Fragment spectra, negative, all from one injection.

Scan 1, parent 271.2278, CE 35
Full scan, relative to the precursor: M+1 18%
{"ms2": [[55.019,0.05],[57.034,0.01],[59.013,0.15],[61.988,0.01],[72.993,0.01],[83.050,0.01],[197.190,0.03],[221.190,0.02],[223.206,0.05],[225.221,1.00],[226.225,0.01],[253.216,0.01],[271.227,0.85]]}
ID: Composition C16H31O3-; not identified further. Likely class: Fatty Acyls. Confidence 1.00. tR 1.4 min.
Fragment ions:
- 271.227 C16H31O3- precursor
- 225.221 C15H29O- (loss of CH2O2)
- 223.206 C15H27O- (loss of CH4O2)
- 59.013 C2H3O2-
- 55.019 C3H3O-

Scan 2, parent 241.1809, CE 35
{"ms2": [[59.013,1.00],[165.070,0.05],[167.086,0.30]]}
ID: Likely formula C14H26O3 ([M-H]-, ion C14H25O3-). Confidence 0.90. tR 1.4 min.
Fragment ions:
- 59.013 C2H3O2-

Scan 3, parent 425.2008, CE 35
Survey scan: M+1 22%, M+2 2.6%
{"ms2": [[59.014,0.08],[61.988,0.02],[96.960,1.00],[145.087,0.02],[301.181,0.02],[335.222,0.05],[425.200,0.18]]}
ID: Likely formula C22H34O6S ([M-H]-, ion C22H33O6S-). Confidence 0.95. tR 1.4 min.
Fragment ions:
- 425.200 C22H33O6S- precursor
- 96.960 HO4S-
- 59.014 C2H3O2-

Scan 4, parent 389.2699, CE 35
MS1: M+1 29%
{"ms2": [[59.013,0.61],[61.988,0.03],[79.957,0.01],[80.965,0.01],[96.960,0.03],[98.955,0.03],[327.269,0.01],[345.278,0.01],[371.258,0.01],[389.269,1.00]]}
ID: Best ion formula, uncertain: C24H37O4-. Confidence 0.61. tR 1.4 min.
Fragment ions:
- 389.269 C24H37O4- precursor
- 59.013 C2H3O2-

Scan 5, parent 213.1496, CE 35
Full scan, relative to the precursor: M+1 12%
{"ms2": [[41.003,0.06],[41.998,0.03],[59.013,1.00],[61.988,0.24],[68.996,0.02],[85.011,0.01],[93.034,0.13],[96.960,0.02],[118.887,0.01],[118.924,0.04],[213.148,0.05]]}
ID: Composition C12H21O3-; not identified further. Confidence 0.91. tR 1.5 min.
Fragment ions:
- 213.148 C12H21O3- precursor
- 93.034 C6H5O-
- 59.013 C2H3O2-
- 41.003 C2HO-

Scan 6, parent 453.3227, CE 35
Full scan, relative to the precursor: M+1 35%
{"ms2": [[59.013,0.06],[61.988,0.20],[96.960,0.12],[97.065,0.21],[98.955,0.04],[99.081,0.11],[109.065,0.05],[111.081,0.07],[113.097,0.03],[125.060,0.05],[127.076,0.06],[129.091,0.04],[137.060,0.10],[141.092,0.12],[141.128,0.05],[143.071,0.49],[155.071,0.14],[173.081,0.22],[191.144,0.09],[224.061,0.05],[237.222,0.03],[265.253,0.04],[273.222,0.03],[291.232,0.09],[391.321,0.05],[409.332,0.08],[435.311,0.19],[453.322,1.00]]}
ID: Composition C26H45O6-; not identified further. Confidence 0.99. tR 1.5 min.
Fragment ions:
- 453.322 C26H45O6- precursor
- 391.321 C25H43O3- (loss of CH2O3)
- 291.232 C19H31O2-
- 265.253 C18H33O-
- 237.222 C16H29O-
- 191.144 C13H19O-
- 173.081 C8H13O4-
- 155.071 C8H11O3-
- 143.071 C7H11O3-
- 141.128 C9H17O-
- 141.092 C8H13O2-
- 137.060 C8H9O2-
- 129.091 C7H13O2-
- 127.076 C7H11O2-
- 125.060 C7H9O2-
- 113.097 C7H13O-
- 111.081 C7H11O-
- 109.065 C7H9O-
- 99.081 C6H11O-
- 97.065 C6H9O-
- 59.013 C2H3O2-

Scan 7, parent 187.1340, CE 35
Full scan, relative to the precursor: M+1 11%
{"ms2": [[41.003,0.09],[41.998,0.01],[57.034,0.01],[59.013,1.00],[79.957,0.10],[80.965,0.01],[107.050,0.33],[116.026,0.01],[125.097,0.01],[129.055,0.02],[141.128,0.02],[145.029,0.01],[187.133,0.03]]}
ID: Composition C10H19O3-; not identified further. Confidence 0.99. tR 1.6 min.
Fragment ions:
- 187.133 C10H19O3- precursor
- 107.050 C7H7O- (loss of C3H12O2)
- 59.013 C2H3O2-
- 41.003 C2HO-

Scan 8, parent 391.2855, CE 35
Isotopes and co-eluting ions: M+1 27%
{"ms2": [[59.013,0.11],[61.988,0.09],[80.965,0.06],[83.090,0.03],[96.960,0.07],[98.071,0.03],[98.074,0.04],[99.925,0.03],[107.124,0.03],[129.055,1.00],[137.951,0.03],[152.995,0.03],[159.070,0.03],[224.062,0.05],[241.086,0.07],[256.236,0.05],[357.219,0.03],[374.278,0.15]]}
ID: Composition C24H39O4-; not identified further. Confidence 0.98. tR 1.6 min.
Fragment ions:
- 129.055 C6H9O3-
- 59.013 C2H3O2-

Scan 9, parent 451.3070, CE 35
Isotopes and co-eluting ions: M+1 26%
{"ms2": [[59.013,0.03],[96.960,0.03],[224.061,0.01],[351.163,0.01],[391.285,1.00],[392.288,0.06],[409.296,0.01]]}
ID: Composition C26H43O6-; not identified further. Confidence 0.99. tR 1.6 min.
Structure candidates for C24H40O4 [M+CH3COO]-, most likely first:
- 24% Deoxycholic acid, CC(CCC(=O)O)C1CCC2C3CCC4CC(O)CCC4(C)C3CC(O)C12C
- 4% ChenoDeoxyCholic acid, CC(CCC(=O)O)C1CCC2C3C(O)CC4CC(O)CCC4(C)C3CCC12C
- 3% CC(CCC(=O)O)C1CCC2C3CCC4CC(O)CCC4(C)C3C(O)CC12C
- 69% other
Fragment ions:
- 391.285 C24H39O4- (loss of C2H4O2)

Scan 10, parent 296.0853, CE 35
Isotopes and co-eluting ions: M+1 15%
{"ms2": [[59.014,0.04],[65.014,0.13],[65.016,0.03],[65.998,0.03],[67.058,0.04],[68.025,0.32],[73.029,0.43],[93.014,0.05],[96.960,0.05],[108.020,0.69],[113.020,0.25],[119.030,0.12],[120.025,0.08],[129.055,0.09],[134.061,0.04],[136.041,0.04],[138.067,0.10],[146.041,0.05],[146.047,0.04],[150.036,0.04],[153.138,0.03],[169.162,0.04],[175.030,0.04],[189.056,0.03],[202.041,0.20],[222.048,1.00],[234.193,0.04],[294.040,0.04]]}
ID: Composition C13H12F2N3O3-; not identified further. Likely class: Benzene and substituted derivatives. Confidence 0.95. tR 1.6 min.
Fragment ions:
- 222.048 C10H6F2N3O- (loss of C3H6O2)
- 202.041 C10H5FN3O- (loss of C3H7FO2)
- 138.067 C6H8N3O-
- 129.055 C6H9O3-
- 120.025 C7H3FN-
- 119.030 C8H4F-
- 113.020 C6H3F2-
- 108.020 C4H2N3O-
- 73.029 C3H5O2-
- 65.014 C3HN2-

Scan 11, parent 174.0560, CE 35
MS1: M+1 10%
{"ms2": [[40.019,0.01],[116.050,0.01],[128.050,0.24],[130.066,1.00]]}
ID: Composition C10H8NO2-; not identified further. Likely class: Indoles and derivatives. Confidence 1.00. tR 1.6 min.
Fragment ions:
- 130.066 C9H8N- (loss of CO2)
- 128.050 C9H6N- (loss of CH2O2)

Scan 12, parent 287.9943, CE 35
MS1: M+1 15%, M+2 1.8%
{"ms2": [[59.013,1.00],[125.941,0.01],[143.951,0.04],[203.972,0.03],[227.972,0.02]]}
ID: Unassigned. tR 1.7 min.

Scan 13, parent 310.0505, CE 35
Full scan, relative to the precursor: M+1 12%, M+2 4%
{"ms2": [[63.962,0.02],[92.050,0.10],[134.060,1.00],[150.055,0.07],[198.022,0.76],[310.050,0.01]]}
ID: Likely formula C12H13N3O5S ([M-H]-, ion C12H12N3O5S-). Likely class: Benzene and substituted derivatives. Confidence 0.99. tR 1.7 min.
Structure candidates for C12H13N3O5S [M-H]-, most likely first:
- 32% N4-acetyl-5-hydroxysulfamethoxazole*, CC(=O)Nc1ccc(S(=O)(=O)Nc2cc(CO)on2)cc1
- 3% COc1cc(NS(=O)(=O)c2ccc(NC(C)=O)cc2)no1 (in silico)
- 65% other
Fragment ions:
- 310.050 C12H12N3O5S- precursor
- 198.022 C8H8NO3S-
- 150.055 C8H8NO2-
- 134.060 C8H8NO-
- 92.050 C6H6N-

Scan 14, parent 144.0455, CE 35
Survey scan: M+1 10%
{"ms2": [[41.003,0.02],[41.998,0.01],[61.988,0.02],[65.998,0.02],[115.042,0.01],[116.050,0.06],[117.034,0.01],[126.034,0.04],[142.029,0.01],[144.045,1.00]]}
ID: Putatively Indole-3-carboxaldehyde (C9H7NO, [M-H]-): O=Cc1c[nH]c2ccccc12 Stereochemistry is not determined. Class: Organoheterocyclic compounds > Indoles and derivatives. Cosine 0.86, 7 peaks. tR 1.8 min.
Fragment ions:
- 144.045 C9H6NO- precursor
- 117.034 C8H5O- (loss of HCN)
- 116.050 C8H6N- (loss of CO)
- 115.042 C8H5N-•
- 65.998 C3NO- (loss of C6H6)
- 41.003 C2HO-

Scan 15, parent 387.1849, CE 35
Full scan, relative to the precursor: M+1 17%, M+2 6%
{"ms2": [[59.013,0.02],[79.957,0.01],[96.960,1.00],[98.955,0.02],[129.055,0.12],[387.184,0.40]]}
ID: Best ion formula, uncertain: C19H31O6S-. Confidence 0.68. tR 1.9 min.
Fragment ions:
- 387.184 C19H31O6S- precursor
- 129.055 C6H9O3-
- 96.960 HO4S-

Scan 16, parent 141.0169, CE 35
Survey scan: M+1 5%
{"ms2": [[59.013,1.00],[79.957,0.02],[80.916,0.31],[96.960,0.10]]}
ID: Composition C4H6NaO4-; not identified further. This ion alone may not settle the call. Confidence 0.90. tR 2.4 min.
Fragment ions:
- 59.013 C2H3O2- (loss of C2H3NaO2)

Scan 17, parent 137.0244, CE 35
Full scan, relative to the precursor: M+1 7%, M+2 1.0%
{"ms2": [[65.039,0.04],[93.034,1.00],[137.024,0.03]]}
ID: Likely formula C7H6O3 ([M-H]-, ion C7H5O3-). Confidence 0.91. tR 2.4 min.
Structure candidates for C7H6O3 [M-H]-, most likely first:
- 27% Salicylic acid, O=C(O)c1ccccc1O
- 13% 4-Hydroxybenzoic acid, O=C(O)c1ccc(O)cc1
- 4% 5-oxocyclohexa-1,3-diene-1-carboxylic acid, O=C1C=CC=C(C(=O)O)C1
- 56% other
Fragment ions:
- 137.024 C7H5O3- precursor
- 93.034 C6H5O- (loss of CO2)

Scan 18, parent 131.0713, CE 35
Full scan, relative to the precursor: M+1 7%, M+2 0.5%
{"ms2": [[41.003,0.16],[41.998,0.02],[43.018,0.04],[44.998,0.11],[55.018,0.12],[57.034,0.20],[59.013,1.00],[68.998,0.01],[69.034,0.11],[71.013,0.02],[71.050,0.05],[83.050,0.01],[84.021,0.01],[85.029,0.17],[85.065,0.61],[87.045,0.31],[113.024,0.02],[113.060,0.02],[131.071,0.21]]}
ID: Composition C6H11O3-; not identified further. Confidence 1.00. tR 2.8 min.
Fragment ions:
- 131.071 C6H11O3- precursor
- 87.045 C4H7O2- (loss of C2H4O)
- 85.065 C5H9O- (loss of CH2O2)
- 85.029 C4H5O2- (loss of C2H6O)
- 71.050 C4H7O- (loss of C2H4O2)
- 69.034 C4H5O- (loss of C2H6O2)
- 59.013 C2H3O2- (loss of C4H8O)
- 57.034 C3H5O- (loss of C3H6O2)
- 55.018 C3H3O- (loss of C3H8O2)
- 44.998 CHO2- (loss of C5H10O)
- 41.003 C2HO- (loss of C4H10O2)

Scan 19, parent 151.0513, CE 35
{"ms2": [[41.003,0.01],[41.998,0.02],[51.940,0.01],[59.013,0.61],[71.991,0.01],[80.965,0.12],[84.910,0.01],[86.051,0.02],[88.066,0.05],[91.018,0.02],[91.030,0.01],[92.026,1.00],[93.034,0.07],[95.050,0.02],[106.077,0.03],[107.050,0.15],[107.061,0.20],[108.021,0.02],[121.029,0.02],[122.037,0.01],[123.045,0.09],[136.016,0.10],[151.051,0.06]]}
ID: Likely formula C7H8N2O2 ([M-H]-, ion C7H7N2O2-). Confidence 0.94. tR 2.9 min.
Fragment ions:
- 151.051 C7H7N2O2- precursor
- 107.061 C6H7N2- (loss of CO2)
- 93.034 C6H5O- (loss of CH2N2O)
- 92.026 C6H4O-•
- 59.013 C2H3O2- (loss of C5H4N2)

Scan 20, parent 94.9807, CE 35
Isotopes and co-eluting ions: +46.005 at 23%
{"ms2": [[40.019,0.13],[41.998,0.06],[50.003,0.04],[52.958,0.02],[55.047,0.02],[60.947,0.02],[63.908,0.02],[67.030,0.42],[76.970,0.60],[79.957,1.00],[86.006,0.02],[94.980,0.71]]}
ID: Composition CH3O3S-; not identified further. Possibly formed in the source. Confidence 0.96. tR 3.7 min.
Fragment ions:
- 94.980 CH3O3S- precursor
- 76.970 CHO2S- (loss of H2O)

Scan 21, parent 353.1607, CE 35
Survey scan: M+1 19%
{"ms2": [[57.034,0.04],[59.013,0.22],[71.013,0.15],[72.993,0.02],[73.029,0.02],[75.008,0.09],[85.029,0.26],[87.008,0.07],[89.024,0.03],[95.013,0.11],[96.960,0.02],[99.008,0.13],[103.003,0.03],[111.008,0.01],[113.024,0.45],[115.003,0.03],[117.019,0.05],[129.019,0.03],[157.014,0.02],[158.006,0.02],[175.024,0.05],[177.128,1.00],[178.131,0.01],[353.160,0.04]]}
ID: Likely formula C18H26O7 ([M-H]-, ion C18H25O7-). Likely class: Organooxygen compounds. Confidence 0.98. tR 3.8 min.
Structure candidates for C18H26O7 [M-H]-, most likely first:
- 50% Propofol .beta.-Glucuronide, CC(C)c1cccc(C(C)C)c1OC1OC(C(=O)O)C(O)C(O)C1O
- 3% CCCCCCc1ccc(OC2OC(C(=O)O)C(O)C(O)C2O)cc1 (in silico)
- 47% other
Fragment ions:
- 353.160 C18H25O7- precursor
- 177.128 C12H17O-
- 175.024 C6H7O6-
- 117.019 C4H5O4-
- 113.024 C5H5O3-
- 99.008 C4H3O3-
- 95.013 C5H3O2-
- 87.008 C3H3O3-
- 85.029 C4H5O2-
- 75.008 C2H3O3-
- 71.013 C3H3O2-
- 59.013 C2H3O2-
- 57.034 C3H5O-

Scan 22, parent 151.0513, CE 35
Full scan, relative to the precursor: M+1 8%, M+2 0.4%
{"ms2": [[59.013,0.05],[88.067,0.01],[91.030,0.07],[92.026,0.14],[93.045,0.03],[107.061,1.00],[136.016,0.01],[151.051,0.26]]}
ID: Likely formula C7H8N2O2 ([M-H]-, ion C7H7N2O2-). Confidence 0.94. tR 3.8 min.
Fragment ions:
- 151.051 C7H7N2O2- precursor
- 107.061 C6H7N2- (loss of CO2)
- 92.026 C6H4O-•
- 91.030 C5H3N2- (loss of C2H4O2)
- 59.013 C2H3O2- (loss of C5H4N2)

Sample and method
Organism or sample type: Homo sapiens
Mass spectrometer: Thermo Orbitrap Fusion Lumos Tribrid
Study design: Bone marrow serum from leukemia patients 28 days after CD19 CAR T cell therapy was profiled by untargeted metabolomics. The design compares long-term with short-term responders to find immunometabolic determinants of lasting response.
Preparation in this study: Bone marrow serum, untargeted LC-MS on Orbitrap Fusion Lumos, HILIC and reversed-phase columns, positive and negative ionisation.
Sample metadata: material: bone marrow serum; treatment: CD19 CAR T cell therapy; method: HILIC negative; clinical group: leukemia, long-term responder to CD19 CAR T therapy; time: day 28 after CAR T infusion
Study: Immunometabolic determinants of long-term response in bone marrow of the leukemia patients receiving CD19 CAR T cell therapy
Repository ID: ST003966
